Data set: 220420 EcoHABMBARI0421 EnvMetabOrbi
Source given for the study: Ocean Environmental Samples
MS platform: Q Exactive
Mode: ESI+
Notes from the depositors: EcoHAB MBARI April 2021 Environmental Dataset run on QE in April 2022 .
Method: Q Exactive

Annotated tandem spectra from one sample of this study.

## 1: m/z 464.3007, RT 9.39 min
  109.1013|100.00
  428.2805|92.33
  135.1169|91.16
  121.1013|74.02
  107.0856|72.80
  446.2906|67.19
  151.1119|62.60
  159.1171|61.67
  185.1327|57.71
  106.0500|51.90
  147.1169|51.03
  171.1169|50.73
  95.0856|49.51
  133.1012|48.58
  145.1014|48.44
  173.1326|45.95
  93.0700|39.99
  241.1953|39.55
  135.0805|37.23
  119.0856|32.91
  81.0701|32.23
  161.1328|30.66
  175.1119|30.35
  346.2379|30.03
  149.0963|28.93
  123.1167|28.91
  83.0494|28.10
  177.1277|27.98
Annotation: The ion is C26H42NO6+.
Peak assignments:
446.2906 C26H40NO5+ loss of H2O
428.2805 C26H38NO4+ loss of 2 H2O
346.2379 C21H32NO3+
241.1953 C18H25+
185.1327 C14H17+
177.1277 C12H17O+
175.1119 C12H15O+
173.1326 C13H17+
171.1169 C13H15+
161.1328 C12H17+
159.1171 C12H15+
151.1119 C10H15O+
149.0963 C10H13O+
147.1169 C11H15+
145.1014 C11H13+
135.1169 C10H15+
135.0805 C9H11O+
133.1012 C10H13+
123.1167 C9H15+
121.1013 C9H13+
119.0856 C9H11+
109.1013 C8H13+
107.0856 C8H11+
106.0500 C3H8NO3+
95.0856 C7H11+
93.0700 C7H9+
83.0494 C5H7O+
81.0701 C6H9+

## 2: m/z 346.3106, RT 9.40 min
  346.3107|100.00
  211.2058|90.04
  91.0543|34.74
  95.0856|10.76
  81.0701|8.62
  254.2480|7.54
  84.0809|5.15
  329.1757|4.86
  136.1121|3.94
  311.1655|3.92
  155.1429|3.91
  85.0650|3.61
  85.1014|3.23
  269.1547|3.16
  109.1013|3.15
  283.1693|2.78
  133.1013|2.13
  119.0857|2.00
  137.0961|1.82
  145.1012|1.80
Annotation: C23H40NO+; most likely C23H40NO as [M]+. No structure assigned. Class: Benzene and substituted derivatives.
Peak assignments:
346.3107 precursor
254.2480 C16H32NO+ loss of C7H8
211.2058 C14H27O+
155.1429 C10H19O+
136.1121 C9H14N+
95.0856 C7H11+
91.0543 C7H7+
85.0650 C5H9O+
84.0809 C5H10N+
81.0701 C6H9+
Possible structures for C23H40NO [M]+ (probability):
CCCCCCCCCCC(=O)CCC[N+](C)(C)Cc1ccccc1 (in silico), p=17%
not listed, p=83%

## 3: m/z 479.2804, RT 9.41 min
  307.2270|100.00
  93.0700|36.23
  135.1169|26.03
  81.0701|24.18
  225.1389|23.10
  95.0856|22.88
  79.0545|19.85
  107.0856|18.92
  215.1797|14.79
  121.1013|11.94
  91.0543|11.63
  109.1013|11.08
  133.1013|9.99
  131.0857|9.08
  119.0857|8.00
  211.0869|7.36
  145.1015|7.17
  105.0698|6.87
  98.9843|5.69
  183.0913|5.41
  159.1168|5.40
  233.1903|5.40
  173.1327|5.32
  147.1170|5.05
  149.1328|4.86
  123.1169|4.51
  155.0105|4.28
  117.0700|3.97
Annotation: Unknown.

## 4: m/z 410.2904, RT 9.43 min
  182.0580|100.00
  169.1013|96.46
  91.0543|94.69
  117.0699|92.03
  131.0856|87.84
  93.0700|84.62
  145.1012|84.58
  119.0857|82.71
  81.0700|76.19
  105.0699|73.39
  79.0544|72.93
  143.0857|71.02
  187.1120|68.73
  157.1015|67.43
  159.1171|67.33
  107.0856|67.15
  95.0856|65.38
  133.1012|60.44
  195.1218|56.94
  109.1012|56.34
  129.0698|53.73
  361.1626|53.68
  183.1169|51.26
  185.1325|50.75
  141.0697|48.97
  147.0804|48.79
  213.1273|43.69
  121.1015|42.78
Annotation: C23H40NO5+; most likely C23H36O5 as [M+NH4]+. No structure assigned.
Peak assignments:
213.1273 C15H17O+
187.1120 C13H15O+
185.1325 C14H17+
183.1169 C14H15+
182.0580 C9H10O4+•
169.1013 C13H13+
159.1171 C12H15+
157.1015 C12H13+
147.0804 C10H11O+
145.1012 C11H13+
143.0857 C11H11+
141.0697 C11H9+
133.1012 C10H13+
131.0856 C10H11+
129.0698 C10H9+
121.1015 C9H13+
119.0857 C9H11+
117.0699 C9H9+
109.1012 C8H13+
107.0856 C8H11+
105.0699 C8H9+
95.0856 C7H11+
93.0700 C7H9+
91.0543 C7H7+
81.0700 C6H9+
79.0544 C6H7+

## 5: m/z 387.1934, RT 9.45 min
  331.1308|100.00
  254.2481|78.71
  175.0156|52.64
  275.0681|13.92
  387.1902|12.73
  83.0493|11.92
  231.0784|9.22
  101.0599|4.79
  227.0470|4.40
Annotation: The ion is C21H32KO4+. This ion alone may not settle the call.
Peak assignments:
387.1902 precursor
331.1308 C17H24KO4+ loss of C4H8
275.0681 C13H16KO4+
231.0784 C12H16KO2+
227.0470 C12H12KO2+
175.0156 C8H8KO2+
101.0599 C5H9O2+
83.0493 C5H7O+

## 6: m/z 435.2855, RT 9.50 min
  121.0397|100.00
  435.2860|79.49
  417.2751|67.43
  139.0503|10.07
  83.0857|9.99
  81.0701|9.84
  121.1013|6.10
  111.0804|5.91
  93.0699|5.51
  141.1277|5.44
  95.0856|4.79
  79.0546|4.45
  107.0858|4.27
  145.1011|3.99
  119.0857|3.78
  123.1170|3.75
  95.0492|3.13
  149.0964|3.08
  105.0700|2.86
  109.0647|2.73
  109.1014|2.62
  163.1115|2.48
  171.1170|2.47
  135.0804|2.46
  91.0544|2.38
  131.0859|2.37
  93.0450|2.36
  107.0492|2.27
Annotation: The ion is best explained as C24H39N2O5+.
Peak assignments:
435.2860 precursor
417.2751 C24H37N2O4+ loss of H2O
141.1277 C9H17O+
139.0503 C6H7N2O2+
121.1013 C9H13+
121.0397 C6H5N2O+
111.0804 C7H11O+
107.0858 C8H11+
95.0856 C7H11+
93.0699 C7H9+
83.0857 C6H11+
81.0701 C6H9+
79.0546 C6H7+

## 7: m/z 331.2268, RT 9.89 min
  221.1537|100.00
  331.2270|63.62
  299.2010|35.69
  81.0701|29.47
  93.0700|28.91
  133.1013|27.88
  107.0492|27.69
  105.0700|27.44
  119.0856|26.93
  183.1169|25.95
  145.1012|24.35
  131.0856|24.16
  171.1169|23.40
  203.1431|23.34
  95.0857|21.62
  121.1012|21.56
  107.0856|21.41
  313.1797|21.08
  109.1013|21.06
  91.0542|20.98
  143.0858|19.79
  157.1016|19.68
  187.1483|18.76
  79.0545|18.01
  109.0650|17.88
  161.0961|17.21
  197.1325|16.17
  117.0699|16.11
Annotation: The ion is C21H31O3+.
Peak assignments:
331.2270 precursor
299.2010 C20H27O2+ loss of CH4O
221.1537 C14H21O2+
203.1431 C14H19O+
197.1325 C15H17+
187.1483 C14H19+
183.1169 C14H15+
171.1169 C13H15+
161.0961 C11H13O+
157.1016 C12H13+
145.1012 C11H13+
143.0858 C11H11+
133.1013 C10H13+
131.0856 C10H11+
121.1012 C9H13+
119.0856 C9H11+
117.0699 C9H9+
109.1013 C8H13+
109.0650 C7H9O+
107.0856 C8H11+
107.0492 C7H7O+
105.0700 C8H9+
95.0857 C7H11+
93.0700 C7H9+
91.0542 C7H7+
81.0701 C6H9+
79.0545 C6H7+

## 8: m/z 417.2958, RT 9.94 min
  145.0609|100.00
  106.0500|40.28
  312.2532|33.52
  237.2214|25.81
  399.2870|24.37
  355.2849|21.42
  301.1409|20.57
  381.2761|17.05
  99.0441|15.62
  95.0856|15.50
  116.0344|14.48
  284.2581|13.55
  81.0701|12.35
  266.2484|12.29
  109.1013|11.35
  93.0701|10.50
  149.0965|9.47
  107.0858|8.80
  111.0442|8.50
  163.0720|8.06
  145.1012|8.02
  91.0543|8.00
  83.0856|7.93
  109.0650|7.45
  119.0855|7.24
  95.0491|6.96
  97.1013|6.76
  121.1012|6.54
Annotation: C21H41N2O6+; most likely C21H40N2O6 as [M+H]+. No structure assigned. Class: Carboxylic acids and derivatives.
Peak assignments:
381.2761 C21H37N2O4+ loss of 2 H2O
312.2532 C18H34NO3+
284.2581 C17H34NO2+
266.2484 C17H32NO+
237.2214 C16H29O+
163.0720 C5H11N2O4+
149.0965 C10H13O+
145.1012 C11H13+
145.0609 C5H9N2O3+
121.1012 C9H13+
119.0855 C9H11+
116.0344 C4H6NO3+
111.0442 C6H7O2+
109.1013 C8H13+
109.0650 C7H9O+
107.0858 C8H11+
106.0500 C3H8NO3+
99.0441 C5H7O2+
97.1013 C7H13+
95.0856 C7H11+
95.0491 C6H7O+
93.0701 C7H9+
91.0543 C7H7+
83.0856 C6H11+
81.0701 C6H9+
Possible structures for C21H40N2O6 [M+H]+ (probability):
CCCCCCCCCCCCCC(O)CC(=O)NCC(=O)NC(CO)C(=O)O (in silico), p=12%
CC(C)CCCCCCCCCCC(O)CC(=O)NCC(=O)NC(CO)C(=O)O (in silico), p=6%
not listed, p=82%

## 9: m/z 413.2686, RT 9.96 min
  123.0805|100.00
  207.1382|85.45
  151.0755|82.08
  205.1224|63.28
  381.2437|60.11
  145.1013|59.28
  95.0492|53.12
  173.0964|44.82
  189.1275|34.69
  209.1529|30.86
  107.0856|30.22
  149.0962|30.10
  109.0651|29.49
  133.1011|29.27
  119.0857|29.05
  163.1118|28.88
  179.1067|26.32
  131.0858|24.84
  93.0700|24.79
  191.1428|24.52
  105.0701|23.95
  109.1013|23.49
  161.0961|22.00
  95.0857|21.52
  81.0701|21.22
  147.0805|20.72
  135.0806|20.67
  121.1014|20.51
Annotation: The ion is C26H37O4+.
Peak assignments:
381.2437 C25H33O3+ loss of CH4O
209.1529 C13H21O2+
207.1382 C13H19O2+
205.1224 C13H17O2+
191.1428 C13H19O+
189.1275 C13H17O+
179.1067 C11H15O2+
173.0964 C12H13O+
163.1118 C11H15O+
161.0961 C11H13O+
151.0755 C9H11O2+
149.0962 C10H13O+
147.0805 C10H11O+
145.1013 C11H13+
135.0806 C9H11O+
133.1011 C10H13+
131.0858 C10H11+
123.0805 C8H11O+
121.1014 C9H13+
119.0857 C9H11+
109.1013 C8H13+
109.0651 C7H9O+
107.0856 C8H11+
105.0701 C8H9+
95.0857 C7H11+
95.0492 C6H7O+
93.0700 C7H9+
81.0701 C6H9+

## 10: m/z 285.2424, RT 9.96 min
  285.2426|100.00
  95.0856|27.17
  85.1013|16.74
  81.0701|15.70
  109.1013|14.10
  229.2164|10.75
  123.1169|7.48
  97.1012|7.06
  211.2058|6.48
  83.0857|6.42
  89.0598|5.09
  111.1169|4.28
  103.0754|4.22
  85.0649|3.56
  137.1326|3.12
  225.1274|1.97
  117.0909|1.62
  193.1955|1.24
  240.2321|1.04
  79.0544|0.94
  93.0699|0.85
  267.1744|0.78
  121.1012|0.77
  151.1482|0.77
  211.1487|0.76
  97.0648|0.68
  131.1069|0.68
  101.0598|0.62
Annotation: The ion is C17H33O3+.
Peak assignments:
285.2426 precursor
229.2164 C14H29O2+ loss of C3H4O
211.2058 C14H27O+ loss of C3H6O2
193.1955 C14H25+ loss of C3H8O3
137.1326 C10H17+
123.1169 C9H15+
117.0909 C6H13O2+
111.1169 C8H15+
109.1013 C8H13+
103.0754 C5H11O2+
97.1012 C7H13+
95.0856 C7H11+
85.1013 C6H13+
85.0649 C5H9O+
83.0857 C6H11+
81.0701 C6H9+

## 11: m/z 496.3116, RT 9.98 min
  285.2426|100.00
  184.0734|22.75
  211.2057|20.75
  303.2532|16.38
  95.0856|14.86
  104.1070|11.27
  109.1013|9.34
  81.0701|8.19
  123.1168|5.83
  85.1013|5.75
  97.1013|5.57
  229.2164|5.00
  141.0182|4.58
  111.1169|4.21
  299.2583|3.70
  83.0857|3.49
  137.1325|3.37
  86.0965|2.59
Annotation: C23H46NO10+; most likely C23H42O10 as [M+NH4]+. No structure assigned. Class: Fatty Acyls.
Peak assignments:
303.2532 C17H35O4+
285.2426 C17H33O3+
229.2164 C14H29O2+
211.2057 C14H27O+
184.0734 C9H12O4+•
141.0182 C6H5O4+
123.1168 C9H15+
111.1169 C8H15+
109.1013 C8H13+
97.1013 C7H13+
95.0856 C7H11+
85.1013 C6H13+
81.0701 C6H9+

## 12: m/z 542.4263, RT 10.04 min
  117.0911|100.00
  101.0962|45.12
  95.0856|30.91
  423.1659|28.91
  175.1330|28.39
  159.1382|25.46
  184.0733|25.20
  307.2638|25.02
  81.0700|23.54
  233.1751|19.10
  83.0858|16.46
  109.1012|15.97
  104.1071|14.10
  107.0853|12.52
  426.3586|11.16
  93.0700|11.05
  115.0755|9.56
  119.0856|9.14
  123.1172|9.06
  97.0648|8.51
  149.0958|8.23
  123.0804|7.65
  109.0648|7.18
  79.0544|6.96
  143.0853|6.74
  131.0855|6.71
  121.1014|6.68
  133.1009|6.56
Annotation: C27H60NO9+; most likely C27H56O9 as [M+NH4]+. No structure assigned.
Peak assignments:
426.3586 C25H48NO4+
233.1751 C12H25O4+
184.0733 C9H12O4+•
175.1330 C9H19O3+
159.1382 C9H19O2+
149.0958 C10H13O+
143.0853 C11H11+
133.1009 C10H13+
131.0855 C10H11+
123.1172 C9H15+
123.0804 C8H11O+
121.1014 C9H13+
119.0856 C9H11+
117.0911 C6H13O2+
115.0755 C6H11O2+
109.1012 C8H13+
109.0648 C7H9O+
107.0853 C8H11+
101.0962 C6H13O+
97.0648 C6H9O+
95.0856 C7H11+
93.0700 C7H9+
83.0858 C6H11+
81.0700 C6H9+
79.0544 C6H7+
Possible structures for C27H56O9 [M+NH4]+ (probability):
CCCOC(C)COC(C)COC(C)COC(C)COC(C)COC(C)COC(C)COC(C)CO, p=17%
CC(O)COC(C)COC(C)COC(C)COC(C)COC(C)COC(C)COC(C)COC(C)C (in silico), p=10%
not listed, p=73%
